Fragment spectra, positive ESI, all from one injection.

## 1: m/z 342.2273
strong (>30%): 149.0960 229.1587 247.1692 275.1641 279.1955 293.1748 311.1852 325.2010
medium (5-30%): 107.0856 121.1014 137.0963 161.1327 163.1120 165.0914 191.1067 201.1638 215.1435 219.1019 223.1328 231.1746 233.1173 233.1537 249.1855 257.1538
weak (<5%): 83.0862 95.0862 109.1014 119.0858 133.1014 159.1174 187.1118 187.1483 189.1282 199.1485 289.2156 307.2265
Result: Ion C18H32NO5+, likely [M+NH4]+ of C18H28O5; structure open. Eluted at 10.0 min.
Peaks: 83.0862: C6H11+; 95.0862: C7H11+; 107.0856: C8H11+; 109.1014: C8H13+; 119.0858: C9H11+; 121.1014: C9H13+; 133.1014: C10H13+; 137.0963: C9H13O+; 149.0960: C10H13O+; 159.1174: C12H15+; 161.1327: C12H17+; 163.1120: C11H15O+; 165.0914: C10H13O2+; 187.1483: C14H19+; 201.1638: C15H21+; 215.1435: C15H19O+; 223.1328: C13H19O3+; 229.1587: C16H21O+; 231.1746: C16H23O+; 233.1537: C15H21O2+; 247.1692: C16H23O2+; 249.1855: C16H25O2+; 257.1538: C17H21O2+; 275.1641: C17H23O3+; 279.1955: C17H27O3+; 293.1748: C17H25O4+; 311.1852: C17H27O5+; 325.2010: C18H29O5+

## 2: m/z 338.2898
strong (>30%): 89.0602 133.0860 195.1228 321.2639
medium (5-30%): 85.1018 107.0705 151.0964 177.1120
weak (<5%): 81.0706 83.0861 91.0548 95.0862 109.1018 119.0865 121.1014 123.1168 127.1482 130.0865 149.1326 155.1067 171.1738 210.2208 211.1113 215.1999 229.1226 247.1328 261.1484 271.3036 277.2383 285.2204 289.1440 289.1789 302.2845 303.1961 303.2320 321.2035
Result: Ion C17H40NO5+, likely [M+NH4]+ of C17H36O5; structure open. Eluted at 10.0 min.
Ranked candidates for C17H36O5 [M+NH4]+: 2-[2-[2-(2-nonoxyethoxy)ethoxy]ethoxy]ethanol, CCCCCCCCCOCCOCCOCCOCCO (0.34); 2-[2-[2-[2-(7-methyloctoxy)ethoxy]ethoxy]ethoxy]ethanol, CC(C)CCCCCCOCCOCCOCCOCCO (0.06); other (0.60)
Peaks: 85.1018: C6H13+; 107.0705: C4H11O3+; 151.0964: C6H15O4+; 195.1228: C8H19O5+; 321.2639: C17H37O5+

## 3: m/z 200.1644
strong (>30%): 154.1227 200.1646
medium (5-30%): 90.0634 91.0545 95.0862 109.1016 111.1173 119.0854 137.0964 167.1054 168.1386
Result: Ion C11H22NO2+, likely [M+H]+ of C11H21NO2; structure open. Eluted at 10.0 min.
Ranked candidates for C11H21NO2 [M+H]+: ethyl 2-[1-(aminomethyl)cyclohexyl]acetate, CCOC(=O)CC1(CN)CCCCC1 (0.16); other (0.84)
Peaks: 91.0545: C7H7+; 95.0862: C7H11+; 109.1016: C8H13+; 111.1173: C8H15+; 119.0854: C9H11+; 137.0964: C9H13O+; 154.1227: C9H16NO+; 168.1386: C10H18NO+; 200.1646: C11H22NO2+ precursor

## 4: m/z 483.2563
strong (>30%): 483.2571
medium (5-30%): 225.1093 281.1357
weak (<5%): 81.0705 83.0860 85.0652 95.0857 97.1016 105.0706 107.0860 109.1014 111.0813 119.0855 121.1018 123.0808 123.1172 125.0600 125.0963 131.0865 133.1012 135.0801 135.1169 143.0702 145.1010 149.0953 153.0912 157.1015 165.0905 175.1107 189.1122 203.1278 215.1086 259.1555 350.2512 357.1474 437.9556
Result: Ion C23H40NaO9+, likely [M+Na]+ of C23H40O9; structure open. Eluted at 10.0 min.
Peaks: 81.0705: C6H9+; 83.0860: C6H11+; 85.0652: C5H9O+; 95.0857: C7H11+; 97.1016: C7H13+; 105.0706: C8H9+; 107.0860: C8H11+; 109.1014: C8H13+; 111.0813: C7H11O+; 119.0855: C9H11+; 121.1018: C9H13+; 123.0808: C8H11O+; 123.1172: C9H15+; 125.0600: C7H9O2+; 125.0963: C8H13O+; 131.0865: C10H11+; 133.1012: C10H13+; 135.0801: C9H11O+; 135.1169: C10H15+; 143.0702: C7H11O3+; 145.1010: C11H13+; 149.0953: C10H13O+; 153.0912: C9H13O2+; 157.1015: C12H13+; 165.0905: C10H13O2+; 189.1122: C9H17O4+; 203.1278: C10H19O4+; 225.1093: C10H18NaO4+; 281.1357: C13H22NaO5+; 483.2571: C23H40NaO9+ precursor

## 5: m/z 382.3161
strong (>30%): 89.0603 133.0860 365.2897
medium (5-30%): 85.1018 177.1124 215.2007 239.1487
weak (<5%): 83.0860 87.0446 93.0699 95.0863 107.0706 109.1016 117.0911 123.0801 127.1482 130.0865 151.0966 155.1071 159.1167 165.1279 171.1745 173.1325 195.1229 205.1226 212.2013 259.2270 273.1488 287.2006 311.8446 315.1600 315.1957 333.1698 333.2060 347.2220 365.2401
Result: Ion C19H44NO6+, likely [M+NH4]+ of C19H40O6; structure open. Eluted at 10.0 min.
Ranked candidates for C19H40O6 [M+NH4]+: 3,6,9,12,15-Pentaoxatetracosan-1-ol, CCCCCCCCCOCCOCCOCCOCCOCCO (0.30); CC(C)CCCCCCOCCOCCOCCOCCOCCO (0.05); CCCCCC(C)CCOCCOCCOCCOCCOCCO (0.03); other (0.62)
Peaks: 85.1018: C6H13+; 89.0603: C4H9O2+; 133.0860: C6H13O3+; 151.0966: C6H15O4+; 177.1124: C8H17O4+; 239.1487: C10H23O6+; 365.2897: C19H41O6+

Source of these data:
Mass spectrometer: Q Exactive
Study design: Marine dissolved organic matter from surface seawater at a pier was analysed by two-dimensional LC-MS/MS. Fractions from the first-dimension separation and pooled samples were measured, with blanks for background.
Method: acidic mobile phase
Run type: pooled QC
Project: 2D-DOM I
Keywords: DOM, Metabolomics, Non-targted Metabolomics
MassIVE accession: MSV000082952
